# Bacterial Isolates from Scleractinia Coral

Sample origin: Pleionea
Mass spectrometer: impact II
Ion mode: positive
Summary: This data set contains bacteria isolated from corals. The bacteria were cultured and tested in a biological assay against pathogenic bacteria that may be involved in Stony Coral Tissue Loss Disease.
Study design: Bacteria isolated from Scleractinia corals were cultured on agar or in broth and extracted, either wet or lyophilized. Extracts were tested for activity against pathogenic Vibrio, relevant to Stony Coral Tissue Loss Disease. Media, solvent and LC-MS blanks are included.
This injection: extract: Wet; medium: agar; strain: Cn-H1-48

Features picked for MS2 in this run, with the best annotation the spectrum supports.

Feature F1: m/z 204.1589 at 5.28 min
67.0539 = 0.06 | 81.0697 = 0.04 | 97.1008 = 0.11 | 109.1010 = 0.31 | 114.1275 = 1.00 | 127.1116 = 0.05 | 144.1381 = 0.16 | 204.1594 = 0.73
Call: Likely formula C10H21NO3 ([M+H]+, ion C10H22NO3+). Class: Carboxylic acids and derivatives. Confidence 0.98.
Candidates for C10H21NO3 [M+H]+, with the chance of each: CCCCCCC(N)C(O)C(=O)OC (in silico) (11%); something else (89%)
Peak assignments: 67.0539 C5H7+; 81.0697 C6H9+; 97.1008 C7H13+; 109.1010 C8H13+ (loss of C2H9NO3); 114.1275 C7H16N+ (loss of C3H6O3); 127.1116 C8H15O+ (loss of C2H7NO2); 144.1381 C8H18NO+ (loss of C2H4O2); 204.1594 C10H22NO3+ (precursor)

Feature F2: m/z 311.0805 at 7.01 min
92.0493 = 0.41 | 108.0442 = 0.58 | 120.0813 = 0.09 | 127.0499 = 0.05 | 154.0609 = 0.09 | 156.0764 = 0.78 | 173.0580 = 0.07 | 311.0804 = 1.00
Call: C12H14N4O4S, seen as [M+H]+. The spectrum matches Sulfadimethoxine, COc1cc(NS(=O)(=O)c2ccc(N)cc2)nc(OC)n1 (MSI level 2). Compound class: Benzenoids > Benzene and substituted derivatives.
Peak assignments: 92.0493 C6H6N+ (piece *c1ccc(N)cc1); 108.0442 C6H6NO+; 127.0499 C5H7N2O2+; 154.0609 C6H8N3O2+ (piece *Nc1cc(OC)nc(OC)n1); 156.0764 C6H10N3O2+ (piece *Nc1cc(OC)nc(OC)n1); 311.0804 C12H15N4O4S+ (precursor)

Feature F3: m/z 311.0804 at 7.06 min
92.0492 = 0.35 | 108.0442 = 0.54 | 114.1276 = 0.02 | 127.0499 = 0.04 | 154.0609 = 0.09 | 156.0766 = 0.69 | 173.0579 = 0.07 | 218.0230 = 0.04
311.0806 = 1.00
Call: Putatively Sulfadimethoxine (C12H14N4O4S, [M+H]+): COc1cc(NS(=O)(=O)c2ccc(N)cc2)nc(OC)n1. Class: Benzenoids / Benzene and substituted derivatives.
Peak assignments: 92.0492 C6H6N+ (piece *c1ccc(N)cc1); 108.0442 C6H6NO+; 127.0499 C5H7N2O2+; 154.0609 C6H8N3O2+ (piece *Nc1cc(OC)nc(OC)n1); 156.0766 C6H10N3O2+ (piece *Nc1cc(OC)nc(OC)n1); 173.0579 C9H7N3O+•; 218.0230 C6H8N3O4S+ (piece *S(=O)(=O)Nc1cc(OC)nc(OC)n1); 311.0806 C12H15N4O4S+ (precursor)

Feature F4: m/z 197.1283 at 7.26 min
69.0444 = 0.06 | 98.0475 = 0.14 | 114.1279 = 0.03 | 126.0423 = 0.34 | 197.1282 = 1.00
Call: Likely formula C10H16N2O2 ([M+H]+, ion C10H17N2O2+). Confidence 0.98.
Peak assignments: 69.0444 C3H5N2+; 114.1279 C7H16N+ (loss of C3HNO2); 126.0423 C5H6N2O2+•; 197.1282 C10H17N2O2+ (precursor)

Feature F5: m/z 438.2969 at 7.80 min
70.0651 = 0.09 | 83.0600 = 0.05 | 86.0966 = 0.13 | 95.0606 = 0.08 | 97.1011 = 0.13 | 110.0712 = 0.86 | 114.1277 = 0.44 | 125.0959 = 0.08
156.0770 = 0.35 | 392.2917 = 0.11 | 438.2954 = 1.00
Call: Likely formula C23H39N3O5 ([M+H]+, ion C23H40N3O5+). Class: Carboxylic acids and derivatives. Confidence 0.93.
Candidates for C23H39N3O5 [M+H]+, with the chance of each: O=C(O)CCCCCCCCCCCCCCCC(=O)NC(Cc1cnc[nH]1)C(=O)O (in silico) (12%); CCCCCCCCOC(=O)CCCCCCCC(=O)NC(Cc1cnc[nH]1)C(=O)O (in silico) (4%); something else (84%)
Peak assignments: 70.0651 C4H8N+; 83.0600 C4H7N2+; 86.0966 C5H12N+; 95.0606 C5H7N2+; 97.1011 C7H13+; 110.0712 C5H8N3+; 114.1277 C7H16N+; 125.0959 C8H13O+; 156.0770 C6H10N3O2+; 392.2917 C22H38N3O3+ (loss of CH2O2); 438.2954 C23H40N3O5+ (precursor)

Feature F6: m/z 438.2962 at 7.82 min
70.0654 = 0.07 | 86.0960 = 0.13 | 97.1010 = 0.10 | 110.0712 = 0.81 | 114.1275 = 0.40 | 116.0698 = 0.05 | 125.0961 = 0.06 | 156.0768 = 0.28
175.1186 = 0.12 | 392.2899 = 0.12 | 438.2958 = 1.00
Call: Likely formula C23H39N3O5 ([M+H]+, ion C23H40N3O5+). Class: Carboxylic acids and derivatives. Confidence 0.91.
Candidates for C23H39N3O5 [M+H]+, with the chance of each: O=C(O)CCCCCCCCCCCCCCCC(=O)NC(Cc1cnc[nH]1)C(=O)O (in silico) (12%); CCCCCCCCOC(=O)CCCCCCCC(=O)NC(Cc1cnc[nH]1)C(=O)O (in silico) (4%); something else (84%)
Peak assignments: 70.0654 C4H8N+; 86.0960 C5H12N+; 97.1010 C7H13+; 110.0712 C5H8N3+; 114.1275 C7H16N+; 116.0698 C5H10NO2+; 125.0961 C8H13O+; 156.0768 C6H10N3O2+; 392.2899 C22H38N3O3+ (loss of CH2O2); 438.2958 C23H40N3O5+ (precursor)

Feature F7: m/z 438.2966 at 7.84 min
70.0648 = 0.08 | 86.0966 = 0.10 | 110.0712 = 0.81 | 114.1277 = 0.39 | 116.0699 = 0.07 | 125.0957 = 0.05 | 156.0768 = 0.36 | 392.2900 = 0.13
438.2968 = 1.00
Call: Likely formula C23H39N3O5 ([M+H]+, ion C23H40N3O5+). Class: Carboxylic acids and derivatives. Confidence 0.91.
Candidates for C23H39N3O5 [M+H]+, with the chance of each: O=C(O)CCCCCCCCCCCCCCCC(=O)NC(Cc1cnc[nH]1)C(=O)O (in silico) (12%); CCCCCCCCOC(=O)CCCCCCCC(=O)NC(Cc1cnc[nH]1)C(=O)O (in silico) (4%); something else (84%)
Peak assignments: 70.0648 C4H8N+; 86.0966 C5H12N+; 110.0712 C5H8N3+; 114.1277 C7H16N+; 116.0699 C5H10NO2+; 125.0957 C8H13O+; 156.0768 C6H10N3O2+; 392.2900 C22H38N3O3+ (loss of CH2O2); 438.2968 C23H40N3O5+ (precursor)

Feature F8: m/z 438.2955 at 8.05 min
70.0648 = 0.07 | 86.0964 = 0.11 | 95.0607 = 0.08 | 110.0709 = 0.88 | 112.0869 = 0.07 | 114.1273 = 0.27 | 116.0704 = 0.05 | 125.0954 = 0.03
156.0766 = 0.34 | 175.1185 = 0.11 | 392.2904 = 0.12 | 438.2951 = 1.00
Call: Likely formula C23H39N3O5 ([M+H]+, ion C23H40N3O5+). Class: Carboxylic acids and derivatives. Confidence 0.92.
Candidates for C23H39N3O5 [M+H]+, with the chance of each: O=C(O)CCCCCCCCCCCCCCCC(=O)NC(Cc1cnc[nH]1)C(=O)O (in silico) (12%); CCCCCCCCOC(=O)CCCCCCCC(=O)NC(Cc1cnc[nH]1)C(=O)O (in silico) (4%); something else (84%)
Peak assignments: 70.0648 C4H8N+; 86.0964 C5H12N+; 95.0607 C5H7N2+; 110.0709 C5H8N3+; 112.0869 C5H10N3+; 114.1273 C7H16N+; 116.0704 C5H10NO2+; 156.0766 C6H10N3O2+; 392.2904 C22H38N3O3+ (loss of CH2O2); 438.2951 C23H40N3O5+ (precursor)

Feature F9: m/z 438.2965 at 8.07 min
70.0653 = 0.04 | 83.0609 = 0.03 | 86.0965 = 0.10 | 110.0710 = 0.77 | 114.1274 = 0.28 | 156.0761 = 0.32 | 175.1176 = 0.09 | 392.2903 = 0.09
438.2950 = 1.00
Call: Likely formula C23H39N3O5 ([M+H]+, ion C23H40N3O5+). Class: Carboxylic acids and derivatives. Confidence 0.91.
Candidates for C23H39N3O5 [M+H]+, with the chance of each: O=C(O)CCCCCCCCCCCCCCCC(=O)NC(Cc1cnc[nH]1)C(=O)O (in silico) (12%); CCCCCCCCOC(=O)CCCCCCCC(=O)NC(Cc1cnc[nH]1)C(=O)O (in silico) (4%); something else (84%)
Peak assignments: 70.0653 C4H8N+; 86.0965 C5H12N+; 110.0710 C5H8N3+; 114.1274 C7H16N+; 156.0761 C6H10N3O2+; 392.2903 C22H38N3O3+ (loss of CH2O2); 438.2950 C23H40N3O5+ (precursor)

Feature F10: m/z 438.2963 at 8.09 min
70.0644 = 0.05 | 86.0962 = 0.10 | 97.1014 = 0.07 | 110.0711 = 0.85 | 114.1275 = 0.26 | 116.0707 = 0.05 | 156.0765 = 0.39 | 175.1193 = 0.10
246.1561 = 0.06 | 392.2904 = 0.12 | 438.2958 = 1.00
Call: Likely formula C23H39N3O5 ([M+H]+, ion C23H40N3O5+). Class: Carboxylic acids and derivatives. Confidence 0.91.
Candidates for C23H39N3O5 [M+H]+, with the chance of each: O=C(O)CCCCCCCCCCCCCCCC(=O)NC(Cc1cnc[nH]1)C(=O)O (in silico) (12%); CCCCCCCCOC(=O)CCCCCCCC(=O)NC(Cc1cnc[nH]1)C(=O)O (in silico) (4%); something else (84%)
Peak assignments: 70.0644 C4H8N+; 86.0962 C5H12N+; 97.1014 C7H13+; 110.0711 C5H8N3+; 114.1275 C7H16N+; 116.0707 C5H10NO2+; 156.0765 C6H10N3O2+; 392.2904 C22H38N3O3+ (loss of CH2O2); 438.2958 C23H40N3O5+ (precursor)

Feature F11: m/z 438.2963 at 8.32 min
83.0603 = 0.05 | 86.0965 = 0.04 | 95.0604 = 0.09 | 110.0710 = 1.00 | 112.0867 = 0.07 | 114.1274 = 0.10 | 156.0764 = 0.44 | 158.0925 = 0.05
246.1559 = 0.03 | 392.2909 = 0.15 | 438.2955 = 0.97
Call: Likely formula C23H39N3O5 ([M+H]+, ion C23H40N3O5+). Class: Carboxylic acids and derivatives. Confidence 0.94.
Candidates for C23H39N3O5 [M+H]+, with the chance of each: O=C(O)CCCCCCCCCCCCCCCC(=O)NC(Cc1cnc[nH]1)C(=O)O (in silico) (12%); CCCCCCCCOC(=O)CCCCCCCC(=O)NC(Cc1cnc[nH]1)C(=O)O (in silico) (4%); something else (84%)
Peak assignments: 83.0603 C4H7N2+; 86.0965 C5H12N+; 95.0604 C5H7N2+; 110.0710 C5H8N3+; 112.0867 C5H10N3+; 114.1274 C7H16N+; 156.0764 C6H10N3O2+; 158.0925 C6H12N3O2+; 392.2909 C22H38N3O3+ (loss of CH2O2); 438.2955 C23H40N3O5+ (precursor)

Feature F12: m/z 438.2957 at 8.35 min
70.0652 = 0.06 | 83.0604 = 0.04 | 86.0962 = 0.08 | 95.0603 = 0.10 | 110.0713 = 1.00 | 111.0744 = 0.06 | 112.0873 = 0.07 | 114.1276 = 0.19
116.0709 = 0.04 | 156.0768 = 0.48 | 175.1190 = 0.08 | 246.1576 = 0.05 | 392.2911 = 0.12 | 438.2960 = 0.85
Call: Likely formula C23H39N3O5 ([M+H]+, ion C23H40N3O5+). Class: Carboxylic acids and derivatives. Confidence 0.93.
Candidates for C23H39N3O5 [M+H]+, with the chance of each: O=C(O)CCCCCCCCCCCCCCCC(=O)NC(Cc1cnc[nH]1)C(=O)O (in silico) (12%); CCCCCCCCOC(=O)CCCCCCCC(=O)NC(Cc1cnc[nH]1)C(=O)O (in silico) (4%); something else (84%)
Peak assignments: 70.0652 C4H8N+; 83.0604 C4H7N2+; 86.0962 C5H12N+; 95.0603 C5H7N2+; 110.0713 C5H8N3+; 112.0873 C5H10N3+; 114.1276 C7H16N+; 156.0768 C6H10N3O2+; 392.2911 C22H38N3O3+ (loss of CH2O2); 438.2960 C23H40N3O5+ (precursor)

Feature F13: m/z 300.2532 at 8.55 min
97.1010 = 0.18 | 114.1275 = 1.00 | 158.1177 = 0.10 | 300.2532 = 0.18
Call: Ion formula C17H34NO3+; adduct and structure open. Confidence 0.98.
Peak assignments: 97.1010 C7H13+; 114.1275 C7H16N+; 158.1177 C8H16NO2+; 300.2532 C17H34NO3+ (precursor)

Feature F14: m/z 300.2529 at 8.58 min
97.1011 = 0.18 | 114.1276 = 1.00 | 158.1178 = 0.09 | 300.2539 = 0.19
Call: Ion formula C17H34NO3+; adduct and structure open. Confidence 0.98.
Peak assignments: 97.1011 C7H13+; 114.1276 C7H16N+; 158.1178 C8H16NO2+; 300.2539 C17H34NO3+ (precursor)

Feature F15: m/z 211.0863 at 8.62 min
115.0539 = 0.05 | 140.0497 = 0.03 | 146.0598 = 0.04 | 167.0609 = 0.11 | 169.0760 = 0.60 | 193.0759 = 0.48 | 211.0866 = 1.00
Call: [M+H]+ of C13H10N2O: 1-acetyl beta carboline, CC(=O)c1nccc2c1[nH]c1ccccc12. Class: Harmala alkaloids. Confidence 0.92.
Candidates for C13H10N2O [M+H]+, with the chance of each: 1-acetyl beta carboline, CC(=O)c1nccc2c1[nH]c1ccccc12 (92%); something else (8%)
Peak assignments: 115.0539 C9H7+ (loss of C4H4N2O); 140.0497 C10H6N+ (loss of C3H5NO); 146.0598 C9H8NO+ (loss of C4H3N); 167.0609 C11H7N2+ (loss of C2H4O); 169.0760 C11H9N2+ (loss of C2H2O); 193.0759 C13H9N2+ (loss of H2O); 211.0866 C13H11N2O+ (precursor)

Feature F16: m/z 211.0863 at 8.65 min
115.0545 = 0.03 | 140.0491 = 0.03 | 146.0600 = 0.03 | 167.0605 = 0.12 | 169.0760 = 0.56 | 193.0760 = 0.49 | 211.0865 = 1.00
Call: [M+H]+ of C13H10N2O: 1-acetyl beta carboline, CC(=O)c1nccc2c1[nH]c1ccccc12. Class: Harmala alkaloids. Confidence 0.92.
Candidates for C13H10N2O [M+H]+, with the chance of each: 1-acetyl beta carboline, CC(=O)c1nccc2c1[nH]c1ccccc12 (92%); something else (8%)
Peak assignments: 115.0545 C9H7+ (loss of C4H4N2O); 140.0491 C10H6N+ (loss of C3H5NO); 146.0600 C9H8NO+ (loss of C4H3N); 167.0605 C11H7N2+ (loss of C2H4O); 169.0760 C11H9N2+ (loss of C2H2O); 193.0760 C13H9N2+ (loss of H2O); 211.0865 C13H11N2O+ (precursor)

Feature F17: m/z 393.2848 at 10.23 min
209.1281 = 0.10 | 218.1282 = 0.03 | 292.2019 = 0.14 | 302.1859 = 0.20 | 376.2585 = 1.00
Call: Ion formula C21H37N4O3+; adduct and structure open. Class: Benzene and substituted derivatives. Confidence 0.97.
Peak assignments: 209.1281 C11H17N2O2+; 292.2019 C16H26N3O2+; 302.1859 C19H26O3+•; 376.2585 C21H34N3O3+ (loss of NH3)

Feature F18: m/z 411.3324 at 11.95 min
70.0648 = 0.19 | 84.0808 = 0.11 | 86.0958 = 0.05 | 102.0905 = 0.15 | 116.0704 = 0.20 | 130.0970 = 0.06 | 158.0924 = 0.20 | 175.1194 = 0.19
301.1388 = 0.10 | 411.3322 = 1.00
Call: Likely formula C22H42N4O3 ([M+H]+, ion C22H43N4O3+). Class: Carboxylic acids and derivatives. Confidence 0.93.
Peak assignments: 70.0648 C4H8N+; 84.0808 C5H10N+; 86.0958 C5H12N+; 102.0905 C5H12NO+; 116.0704 C5H10NO2+; 130.0970 C5H12N3O+; 158.0924 C6H12N3O2+; 175.1194 C6H15N4O2+; 411.3322 C22H43N4O3+ (precursor)

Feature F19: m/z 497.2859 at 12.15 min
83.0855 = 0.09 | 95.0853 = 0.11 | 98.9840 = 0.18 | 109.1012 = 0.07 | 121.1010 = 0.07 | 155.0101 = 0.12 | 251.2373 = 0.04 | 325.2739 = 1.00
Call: Likely formula C23H45O9P ([M+H]+, ion C23H46O9P+). Class: Glycerophospholipids. Confidence 0.97.
Peak assignments: 83.0855 C6H11+; 95.0853 C7H11+; 98.9840 H4O4P+; 109.1012 C8H13+; 121.1010 C9H13+; 155.0101 C3H8O5P+; 325.2739 C20H37O3+

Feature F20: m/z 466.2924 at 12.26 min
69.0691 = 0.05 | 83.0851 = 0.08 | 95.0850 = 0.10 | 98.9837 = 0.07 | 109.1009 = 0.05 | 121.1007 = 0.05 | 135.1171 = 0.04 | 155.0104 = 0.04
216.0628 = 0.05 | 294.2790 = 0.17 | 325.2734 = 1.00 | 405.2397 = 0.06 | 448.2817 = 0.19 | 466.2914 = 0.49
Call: lysophosphatidylethanolamine; LPE 17:1; C22H44NO7P; [M+H]+.
Peak assignments: 69.0691 C5H9+; 83.0851 C6H11+; 95.0850 C7H11+; 98.9837 H4O4P+; 109.1009 C8H13+; 121.1007 C9H13+; 135.1171 C10H15+; 155.0104 C3H8O5P+; 216.0628 C5H15NO6P+; 294.2790 C19H36NO+; 325.2734 C20H37O3+; 405.2397 C20H38O6P+ (loss of C2H7NO); 448.2817 C22H43NO6P+ (loss of H2O); 466.2914 C22H45NO7P+ (precursor)

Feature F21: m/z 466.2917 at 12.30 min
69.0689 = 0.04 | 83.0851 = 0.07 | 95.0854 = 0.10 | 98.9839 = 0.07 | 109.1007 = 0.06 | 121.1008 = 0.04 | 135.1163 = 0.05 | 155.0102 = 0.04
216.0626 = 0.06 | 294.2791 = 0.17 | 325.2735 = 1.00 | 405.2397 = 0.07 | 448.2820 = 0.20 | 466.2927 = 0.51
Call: [M+H]+ of LPE 17:1, C22H44NO7P (rule-based lipid annotation). The chain is known only by its carbons and double bonds.
Peak assignments: 69.0689 C5H9+; 83.0851 C6H11+; 95.0854 C7H11+; 98.9839 H4O4P+; 109.1007 C8H13+; 121.1008 C9H13+; 135.1163 C10H15+; 155.0102 C3H8O5P+; 216.0626 C5H15NO6P+; 294.2791 C19H36NO+; 325.2735 C20H37O3+; 405.2397 C20H38O6P+ (loss of C2H7NO); 448.2820 C22H43NO6P+ (loss of H2O); 466.2927 C22H45NO7P+ (precursor)

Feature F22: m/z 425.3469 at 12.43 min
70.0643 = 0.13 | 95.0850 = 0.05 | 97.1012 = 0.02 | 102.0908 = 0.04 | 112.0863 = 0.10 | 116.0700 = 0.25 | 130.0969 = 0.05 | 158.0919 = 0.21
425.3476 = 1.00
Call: Likely formula C23H44N4O3 ([M+H]+, ion C23H45N4O3+). Class: Carboxylic acids and derivatives. Confidence 0.88.
Peak assignments: 70.0643 C4H8N+; 95.0850 C7H11+; 97.1012 C7H13+; 102.0908 C5H12NO+; 112.0863 C5H10N3+; 116.0700 C5H10NO2+; 130.0969 C5H12N3O+; 158.0919 C6H12N3O2+; 425.3476 C23H45N4O3+ (precursor)

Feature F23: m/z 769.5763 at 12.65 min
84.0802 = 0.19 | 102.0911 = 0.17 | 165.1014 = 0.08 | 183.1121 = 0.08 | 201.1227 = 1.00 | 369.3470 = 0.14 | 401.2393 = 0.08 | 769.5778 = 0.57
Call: Unknown.

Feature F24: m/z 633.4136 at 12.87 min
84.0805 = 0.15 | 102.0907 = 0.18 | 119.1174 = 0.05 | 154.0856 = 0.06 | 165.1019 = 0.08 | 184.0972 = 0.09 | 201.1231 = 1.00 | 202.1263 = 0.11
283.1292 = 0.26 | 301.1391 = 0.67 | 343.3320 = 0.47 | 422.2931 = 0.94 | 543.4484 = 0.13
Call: Not annotated.

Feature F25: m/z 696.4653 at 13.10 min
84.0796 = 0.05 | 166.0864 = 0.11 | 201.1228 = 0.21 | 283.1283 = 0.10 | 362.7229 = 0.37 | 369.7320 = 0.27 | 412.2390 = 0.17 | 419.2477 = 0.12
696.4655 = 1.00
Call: Not annotated.

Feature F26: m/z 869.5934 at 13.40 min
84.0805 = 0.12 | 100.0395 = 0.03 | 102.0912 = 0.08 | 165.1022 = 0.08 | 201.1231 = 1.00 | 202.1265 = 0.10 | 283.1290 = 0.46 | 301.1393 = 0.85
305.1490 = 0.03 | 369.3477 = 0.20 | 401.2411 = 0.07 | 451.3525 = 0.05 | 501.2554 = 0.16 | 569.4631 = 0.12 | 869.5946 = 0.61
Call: Unassigned.

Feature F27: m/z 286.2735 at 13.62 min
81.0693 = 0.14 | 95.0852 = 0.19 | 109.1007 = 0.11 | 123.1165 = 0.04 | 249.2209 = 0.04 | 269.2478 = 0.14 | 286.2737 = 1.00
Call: Ion formula C17H36NO2+; adduct and structure open. Class: Organonitrogen compounds. Confidence 1.00.
Peak assignments: 81.0693 C6H9+; 95.0852 C7H11+; 109.1007 C8H13+; 123.1165 C9H15+; 269.2478 C17H33O2+ (loss of NH3); 286.2737 C17H36NO2+ (precursor)

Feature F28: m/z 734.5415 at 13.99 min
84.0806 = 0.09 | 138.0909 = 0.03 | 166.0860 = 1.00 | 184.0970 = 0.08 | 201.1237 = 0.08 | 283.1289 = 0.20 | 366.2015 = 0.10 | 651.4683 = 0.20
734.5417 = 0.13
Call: Unassigned.

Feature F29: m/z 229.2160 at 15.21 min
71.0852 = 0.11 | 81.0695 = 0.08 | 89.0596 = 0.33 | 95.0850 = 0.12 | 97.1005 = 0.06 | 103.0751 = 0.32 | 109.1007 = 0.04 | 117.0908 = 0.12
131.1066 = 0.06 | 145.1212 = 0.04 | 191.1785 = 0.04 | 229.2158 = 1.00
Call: Likely formula C14H28O2 ([M+H]+, ion C14H29O2+). Class: Fatty Acyls. Confidence 0.96.
Candidates for C14H28O2 [M+H]+, with the chance of each: Ethyl dodecanoate, CCCCCCCCCCCC(=O)OCC (8%); Myristic acid, CCCCCCCCCCCCCC(=O)O (7%); something else (85%)
Peak assignments: 71.0852 C5H11+; 81.0695 C6H9+; 95.0850 C7H11+; 97.1005 C7H13+; 103.0751 C5H11O2+; 109.1007 C8H13+; 117.0908 C6H13O2+; 131.1066 C7H15O2+ (loss of C7H14); 145.1212 C8H17O2+ (loss of C6H12); 229.2158 C14H29O2+ (precursor)
